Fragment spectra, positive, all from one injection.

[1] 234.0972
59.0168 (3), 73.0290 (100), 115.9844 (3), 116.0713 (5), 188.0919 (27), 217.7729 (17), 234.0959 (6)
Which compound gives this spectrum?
Composition C9H16NO6+; not identified further. Likely class: Carboxylic acids and derivatives. Confidence 0.99. RT 779 s.
Ranked candidates for C9H15NO6 [M+H]+: 2-[bis(2-formyloxyethyl)amino]ethyl formate, O=COCCN(CCOC=O)CCOC=O 32%; 3-[bis(2-formyloxyethyl)amino]propanoic acid, O=COCCN(CCOC=O)CCC(=O)O 5%; 3-[bis(2-carboxyethyl)amino]propanoic acid, O=C(O)CCN(CCC(=O)O)CCC(=O)O 4%; not listed 59%
Peaks: 73.0290 C3H5O2+ loss of C6H11NO4; 116.0713 C5H10NO2+ loss of C4H6O4; 188.0919 C8H14NO4+ loss of CH2O2; 234.0959 C9H16NO6+ precursor

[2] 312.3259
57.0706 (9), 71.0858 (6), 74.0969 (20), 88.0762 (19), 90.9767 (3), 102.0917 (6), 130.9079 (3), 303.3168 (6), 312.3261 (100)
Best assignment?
Likely formula C20H41NO ([M+H]+, ion C20H42NO+). Likely class: Fatty Acyls. Confidence 0.99. RT 708 s.
Peaks: 57.0706 C4H9+; 71.0858 C5H11+; 74.0969 C4H12N+; 88.0762 C4H10NO+; 102.0917 C5H12NO+; 312.3261 C20H42NO+ precursor

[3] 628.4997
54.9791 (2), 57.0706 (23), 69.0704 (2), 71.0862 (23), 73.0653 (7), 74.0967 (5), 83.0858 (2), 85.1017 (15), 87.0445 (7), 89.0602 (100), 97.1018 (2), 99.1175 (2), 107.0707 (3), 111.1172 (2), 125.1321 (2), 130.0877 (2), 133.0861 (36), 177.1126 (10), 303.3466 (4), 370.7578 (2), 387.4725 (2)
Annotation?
Composition C32H70NO10+; not identified further. Likely class: Organooxygen compounds. Confidence 0.99. RT 655 s.
Peaks: 57.0706 C4H9+; 71.0862 C5H11+; 73.0653 C4H9O+; 85.1017 C6H13+; 87.0445 C4H7O2+; 89.0602 C4H9O2+; 133.0861 C6H13O3+; 177.1126 C8H17O4+

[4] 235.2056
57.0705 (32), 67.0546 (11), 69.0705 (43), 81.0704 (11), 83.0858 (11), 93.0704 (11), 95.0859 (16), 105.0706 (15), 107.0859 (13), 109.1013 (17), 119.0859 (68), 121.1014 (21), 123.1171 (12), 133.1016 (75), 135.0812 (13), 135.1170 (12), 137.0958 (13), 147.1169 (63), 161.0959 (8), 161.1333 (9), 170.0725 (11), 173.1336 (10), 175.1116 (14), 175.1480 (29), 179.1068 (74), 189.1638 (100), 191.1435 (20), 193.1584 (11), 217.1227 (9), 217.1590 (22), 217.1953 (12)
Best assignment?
Composition C16H27O+; not identified further. Confidence 1.00. RT 552 s.
Peaks: 57.0705 C4H9+ loss of C12H18O; 67.0546 C5H7+ loss of C11H20O; 69.0705 C5H9+ loss of C11H18O; 81.0704 C6H9+ loss of C10H18O; 83.0858 C6H11+ loss of C10H16O; 93.0704 C7H9+ loss of C9H18O; 95.0859 C7H11+ loss of C9H16O; 105.0706 C8H9+ loss of C8H18O; 107.0859 C8H11+ loss of C8H16O; 109.1013 C8H13+ loss of C8H14O; 119.0859 C9H11+ loss of C7H16O; 121.1014 C9H13+ loss of C7H14O; 123.1171 C9H15+ loss of C7H12O; 133.1016 C10H13+ loss of C6H14O; 135.0812 C9H11O+ loss of C7H16; 135.1170 C10H15+ loss of C6H12O; 137.0958 C9H13O+ loss of C7H14; 147.1169 C11H15+ loss of C5H12O; 161.1333 C12H17+ loss of C4H10O; 173.1336 C13H17+ loss of C3H10O; 175.1480 C13H19+ loss of C3H8O; 189.1638 C14H21+ loss of C2H6O; 191.1435 C13H19O+ loss of C3H8; 193.1584 C13H21O+ loss of C3H6; 217.1953 C16H25+ loss of H2O

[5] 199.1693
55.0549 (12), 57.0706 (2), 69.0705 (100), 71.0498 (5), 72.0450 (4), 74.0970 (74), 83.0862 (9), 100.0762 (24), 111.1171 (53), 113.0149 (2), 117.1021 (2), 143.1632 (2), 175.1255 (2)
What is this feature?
Likely formula C12H22O2 ([M+H]+, ion C12H23O2+). Confidence 0.96. RT 632 s.
Peaks: 55.0549 C4H7+ loss of C8H16O2; 69.0705 C5H9+ loss of C7H14O2; 71.0498 C4H7O+ loss of C8H16O; 83.0862 C6H11+ loss of C6H12O2; 111.1171 C8H15+ loss of C4H8O2

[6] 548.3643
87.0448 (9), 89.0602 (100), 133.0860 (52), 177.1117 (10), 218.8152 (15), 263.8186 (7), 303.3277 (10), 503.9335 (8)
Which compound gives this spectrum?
Likely formula C24H50O12 ([M+NH4]+, ion C24H54NO12+). Likely class: Organooxygen compounds. Confidence 0.91. RT 213 s.
Ranked candidates for C24H50O12 [M+NH4]+: CCOCCOCCOCCOCCOCCOCCOCCOCCOCCOCCOCCO (in silico) 13%; not listed 87%
Peaks: 87.0448 C4H7O2+; 89.0602 C4H9O2+; 133.0860 C6H13O3+; 177.1117 C8H17O4+

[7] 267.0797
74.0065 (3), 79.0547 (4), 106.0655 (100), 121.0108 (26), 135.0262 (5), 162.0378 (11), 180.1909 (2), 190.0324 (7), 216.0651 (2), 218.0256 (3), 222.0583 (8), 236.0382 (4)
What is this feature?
Likely formula C12H14N2O3S ([M+H]+, ion C12H15N2O3S+). Likely class: Carboxylic acids and derivatives. Confidence 0.87. RT 181 s.
Peaks: 106.0655 C7H8N+ loss of C5H7NO3S; 121.0108 C7H5S+ loss of C5H10N2O3; 135.0262 C8H7S+ loss of C4H8N2O3; 162.0378 C9H8NS+ loss of C3H7NO3; 190.0324 C10H8NOS+ loss of C2H7NO2; 222.0583 C11H12NO2S+ loss of CH3NO; 236.0382 C11H10NO3S+ loss of CH5N

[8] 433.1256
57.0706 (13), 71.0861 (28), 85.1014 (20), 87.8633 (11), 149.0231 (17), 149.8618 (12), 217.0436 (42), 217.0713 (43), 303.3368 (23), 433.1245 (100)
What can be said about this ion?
Likely formula C23H22O7 ([M+Na]+, ion C23H22NaO7+). This ion alone may not settle the call. Confidence 0.92. RT 550 s.
Peaks: 57.0706 C4H9+; 71.0861 C5H11+; 85.1014 C6H13+; 149.0231 C8H5O3+; 217.0713 C9H13O6+; 433.1245 C23H22NaO7+ precursor

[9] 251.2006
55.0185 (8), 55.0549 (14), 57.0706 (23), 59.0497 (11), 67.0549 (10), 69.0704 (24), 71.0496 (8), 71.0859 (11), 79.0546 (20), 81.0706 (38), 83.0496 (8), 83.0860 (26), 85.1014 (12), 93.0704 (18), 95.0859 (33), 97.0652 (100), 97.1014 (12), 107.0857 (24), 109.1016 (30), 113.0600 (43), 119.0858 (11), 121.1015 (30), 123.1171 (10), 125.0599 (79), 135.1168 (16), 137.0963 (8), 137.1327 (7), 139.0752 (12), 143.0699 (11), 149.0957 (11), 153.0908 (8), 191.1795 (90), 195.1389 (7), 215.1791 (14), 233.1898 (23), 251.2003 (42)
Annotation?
Composition C16H27O2+; not identified further. Confidence 1.00. RT 611 s.
Peaks: 55.0185 C3H3O+ loss of C13H24O; 55.0549 C4H7+ loss of C12H20O2; 57.0706 C4H9+ loss of C12H18O2; 59.0497 C3H7O+ loss of C13H20O; 67.0549 C5H7+ loss of C11H20O2; 69.0704 C5H9+ loss of C11H18O2; 71.0496 C4H7O+ loss of C12H20O; 71.0859 C5H11+ loss of C11H16O2; 79.0546 C6H7+ loss of C10H20O2; 81.0706 C6H9+ loss of C10H18O2; 83.0496 C5H7O+ loss of C11H20O; 83.0860 C6H11+ loss of C10H16O2; 85.1014 C6H13+ loss of C10H14O2; 93.0704 C7H9+ loss of C9H18O2; 95.0859 C7H11+ loss of C9H16O2; 97.0652 C6H9O+ loss of C10H18O; 97.1014 C7H13+ loss of C9H14O2; 107.0857 C8H11+ loss of C8H16O2; 109.1016 C8H13+ loss of C8H14O2; 113.0600 C6H9O2+ loss of C10H18; 119.0858 C9H11+ loss of C7H16O2; 121.1015 C9H13+ loss of C7H14O2; 123.1171 C9H15+ loss of C7H12O2; 125.0599 C7H9O2+ loss of C9H18; 135.1168 C10H15+ loss of C6H12O2; 137.0963 C9H13O+ loss of C7H14O; 137.1327 C10H17+ loss of C6H10O2; 139.0752 C8H11O2+ loss of C8H16; 149.0957 C10H13O+ loss of C6H14O; 153.0908 C9H13O2+ loss of C7H14; 191.1795 C14H23+ loss of C2H4O2; 195.1389 C12H19O2+ loss of C4H8; 215.1791 C16H23+ loss of 2 H2O; 233.1898 C16H25O+ loss of H2O; 251.2003 C16H27O2+ precursor

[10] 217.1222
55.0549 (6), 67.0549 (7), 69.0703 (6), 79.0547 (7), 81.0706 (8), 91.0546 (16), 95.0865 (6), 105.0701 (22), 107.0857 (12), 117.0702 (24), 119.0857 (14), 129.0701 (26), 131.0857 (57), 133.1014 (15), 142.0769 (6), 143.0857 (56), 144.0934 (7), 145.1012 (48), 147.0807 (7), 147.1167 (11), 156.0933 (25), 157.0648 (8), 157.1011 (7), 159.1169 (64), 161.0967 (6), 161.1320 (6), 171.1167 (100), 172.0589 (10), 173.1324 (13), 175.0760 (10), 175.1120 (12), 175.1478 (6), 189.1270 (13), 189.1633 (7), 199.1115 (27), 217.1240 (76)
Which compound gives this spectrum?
Composition C14H17O2+; not identified further. Confidence 1.00. RT 588 s.
Peaks: 55.0549 C4H7+ loss of C10H10O2; 67.0549 C5H7+ loss of C9H10O2; 69.0703 C5H9+ loss of C9H8O2; 79.0547 C6H7+ loss of C8H10O2; 81.0706 C6H9+ loss of C8H8O2; 91.0546 C7H7+ loss of C7H10O2; 95.0865 C7H11+ loss of C7H6O2; 105.0701 C8H9+ loss of C6H8O2; 107.0857 C8H11+ loss of C6H6O2; 117.0702 C9H9+ loss of C5H8O2; 119.0857 C9H11+ loss of C5H6O2; 129.0701 C10H9+ loss of C4H8O2; 131.0857 C10H11+ loss of C4H6O2; 133.1014 C10H13+ loss of C4H4O2; 143.0857 C11H11+ loss of C3H6O2; 145.1012 C11H13+ loss of C3H4O2; 147.0807 C10H11O+ loss of C4H6O; 147.1167 C11H15+ loss of C3H2O2; 156.0933 C12H12+•; 157.0648 C11H9O+ loss of C3H8O; 157.1011 C12H13+ loss of C2H4O2; 159.1169 C12H15+ loss of C2H2O2; 161.0967 C11H13O+ loss of C3H4O; 161.1320 C12H17+ loss of C2O2; 171.1167 C13H15+ loss of CH2O2; 173.1324 C13H17+ loss of CO2; 175.0760 C11H11O2+ loss of C3H6; 175.1120 C12H15O+ loss of C2H2O; 189.1270 C13H17O+ loss of CO; 199.1115 C14H15O+ loss of H2O; 217.1240 C14H17O2+ precursor

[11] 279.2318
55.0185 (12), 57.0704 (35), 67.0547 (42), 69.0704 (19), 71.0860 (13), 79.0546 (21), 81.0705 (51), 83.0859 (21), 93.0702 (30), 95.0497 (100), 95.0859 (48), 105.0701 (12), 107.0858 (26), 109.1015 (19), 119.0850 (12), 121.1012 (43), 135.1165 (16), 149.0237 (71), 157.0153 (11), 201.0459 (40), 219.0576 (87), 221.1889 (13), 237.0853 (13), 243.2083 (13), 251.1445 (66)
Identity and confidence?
Composition C18H31O2+; not identified further. Confidence 1.00. RT 623 s.
Peaks: 55.0185 C3H3O+; 57.0704 C4H9+; 67.0547 C5H7+; 69.0704 C5H9+; 71.0860 C5H11+; 79.0546 C6H7+; 81.0705 C6H9+ loss of C12H22O2; 83.0859 C6H11+ loss of C12H20O2; 93.0702 C7H9+ loss of C11H22O2; 95.0497 C6H7O+ loss of C12H24O; 95.0859 C7H11+ loss of C11H20O2; 105.0701 C8H9+ loss of C10H22O2; 107.0858 C8H11+ loss of C10H20O2; 109.1015 C8H13+ loss of C10H18O2; 119.0850 C9H11+ loss of C9H20O2; 121.1012 C9H13+ loss of C9H18O2; 135.1165 C10H15+ loss of C8H16O2

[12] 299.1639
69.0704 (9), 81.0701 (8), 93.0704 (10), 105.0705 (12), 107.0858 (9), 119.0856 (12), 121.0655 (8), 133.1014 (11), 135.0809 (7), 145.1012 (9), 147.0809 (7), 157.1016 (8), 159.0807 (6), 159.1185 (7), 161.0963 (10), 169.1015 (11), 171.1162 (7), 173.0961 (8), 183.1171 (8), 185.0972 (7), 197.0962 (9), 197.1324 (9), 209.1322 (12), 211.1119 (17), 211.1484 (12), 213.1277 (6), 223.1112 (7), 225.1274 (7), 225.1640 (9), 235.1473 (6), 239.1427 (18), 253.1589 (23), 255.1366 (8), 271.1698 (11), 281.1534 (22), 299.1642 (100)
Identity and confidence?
Composition C19H23O3+; not identified further. Confidence 0.99. RT 566 s.
Peaks: 69.0704 C5H9+; 81.0701 C6H9+; 93.0704 C7H9+; 105.0705 C8H9+ loss of C11H14O3; 107.0858 C8H11+ loss of C11H12O3; 119.0856 C9H11+ loss of C10H12O3; 121.0655 C8H9O+ loss of C11H14O2; 133.1014 C10H13+ loss of C9H10O3; 135.0809 C9H11O+ loss of C10H12O2; 145.1012 C11H13+ loss of C8H10O3; 147.0809 C10H11O+ loss of C9H12O2; 157.1016 C12H13+ loss of C7H10O3; 159.0807 C11H11O+ loss of C8H12O2; 161.0963 C11H13O+ loss of C8H10O2; 169.1015 C13H13+ loss of C6H10O3; 171.1162 C13H15+ loss of C6H8O3; 173.0961 C12H13O+ loss of C7H10O2; 183.1171 C14H15+ loss of C5H8O3; 185.0972 C13H13O+ loss of C6H10O2; 197.0962 C14H13O+ loss of C5H10O2; 197.1324 C15H17+ loss of C4H6O3; 209.1322 C16H17+ loss of C3H6O3; 211.1119 C15H15O+ loss of C4H8O2; 211.1484 C16H19+ loss of C3H4O3; 213.1277 C15H17O+ loss of C4H6O2; 223.1112 C16H15O+ loss of C3H8O2; 225.1274 C16H17O+ loss of C3H6O2; 225.1640 C17H21+ loss of C2H2O3; 239.1427 C17H19O+ loss of C2H4O2; 253.1589 C18H21O+ loss of CH2O2; 271.1698 C18H23O2+ loss of CO; 281.1534 C19H21O2+ loss of H2O; 299.1642 C19H23O3+ precursor

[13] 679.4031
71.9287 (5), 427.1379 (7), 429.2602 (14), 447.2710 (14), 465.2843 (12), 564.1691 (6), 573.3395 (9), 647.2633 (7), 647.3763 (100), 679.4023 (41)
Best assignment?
Likely formula C35H60O11 ([M+Na]+, ion C35H60NaO11+). Likely class: Fatty Acyls. Confidence 0.98. RT 603 s.
Ranked candidates for C35H60O11 [M+Na]+: Monensin B, COC(C(C)C(=O)O)C(C)C1OC2(CCC(C)(C3CCC(C)(C4OC(C5OC(O)(CO)C(C)CC5C)CC4C)O3)O2)CC(O)C1C 51%; COC(C(C)C(=O)O)C(C)C1OC2(CCC(C)(C3CCC(C)(C4OC(C5OC(C)(O)C(C)CC5C)CC4(C)O)O3)O2)CC(O)C1C (in silico) 3%; not listed 46%
Peaks: 447.2710 C24H40NaO6+; 573.3395 C31H50NaO8+ loss of C4H10O3; 647.3763 C34H56NaO10+ loss of CH4O; 679.4023 C35H60NaO11+ precursor

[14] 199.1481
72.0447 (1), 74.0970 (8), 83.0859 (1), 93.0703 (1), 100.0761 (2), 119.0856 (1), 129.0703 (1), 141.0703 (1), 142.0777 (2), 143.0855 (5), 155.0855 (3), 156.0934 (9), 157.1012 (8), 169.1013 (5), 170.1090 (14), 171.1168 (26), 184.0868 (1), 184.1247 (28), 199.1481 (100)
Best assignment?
Composition C15H19+; not identified further. Confidence 1.00. RT 588 s.
Peaks: 143.0855 C11H11+ loss of C4H8; 155.0855 C12H11+ loss of C3H8; 156.0934 C12H12+•; 157.1012 C12H13+ loss of C3H6; 169.1013 C13H13+ loss of C2H6; 170.1090 C13H14+•; 171.1168 C13H15+ loss of C2H4; 184.1247 C14H16+•; 199.1481 C15H19+ precursor

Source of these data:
Acquired on: Q Exactive HF
Preparation in this study: Commercial natural product pool at 5 ug/mL; Q Exactive HF LC-MS/MS in DDA mode with varied acquisition parameters.
Sample metadata: material: commercial natural products pool; method: DDA, Top 10; dose: 5 ug/mL
Data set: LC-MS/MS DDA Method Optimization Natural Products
Keywords: Natural compounds, Parameters, DDA
